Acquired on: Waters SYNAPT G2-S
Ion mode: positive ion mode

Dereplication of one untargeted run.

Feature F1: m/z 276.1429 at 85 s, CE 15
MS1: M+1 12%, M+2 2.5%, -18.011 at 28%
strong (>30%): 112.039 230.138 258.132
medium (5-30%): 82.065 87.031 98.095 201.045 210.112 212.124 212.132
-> Composition C12H22NO6+; not identified further. (p = 0.96).
Fragment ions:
258.132 C12H20NO5+ loss of H2O
230.138 C11H20NO4+ loss of CH2O2
210.112 C11H16NO3+ loss of CH6O3
112.039 C5H6NO2+
98.095 C6H12N+
82.065 C5H8N+

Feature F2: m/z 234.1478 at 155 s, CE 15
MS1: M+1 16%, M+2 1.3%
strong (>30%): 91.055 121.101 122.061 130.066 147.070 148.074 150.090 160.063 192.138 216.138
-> Composition C14H20NO2+; not identified further. (p = 0.98).
Fragment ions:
216.138 C14H18NO+ loss of H2O
192.138 C12H18NO+ loss of C2H2O
150.090 C9H12NO+ loss of C5H8O
130.066 C9H8N+
121.101 C9H13+
91.055 C7H7+

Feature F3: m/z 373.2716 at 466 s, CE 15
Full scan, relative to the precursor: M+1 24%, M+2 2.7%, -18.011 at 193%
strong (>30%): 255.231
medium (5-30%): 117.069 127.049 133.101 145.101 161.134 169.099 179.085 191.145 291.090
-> Composition C24H37O3+; not identified further. (p = 0.91).
Fragment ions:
255.231 C16H31O2+
179.085 C14H11+
145.101 C11H13+
133.101 C10H13+
117.069 C9H9+
Chance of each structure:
cholic acid, CC(CCC(=O)O)C1CCC2C3C(O)CC4CC(O)CCC4(C)C3CC(O)C12C as [M+H-2H2O]+ 7%
CC(=O)OC1CCC2(C)C3=CCC4(C)C(CC(C)C4C(C)=O)C3CCC2C1 as [M+H]+ 5%
something else 88%
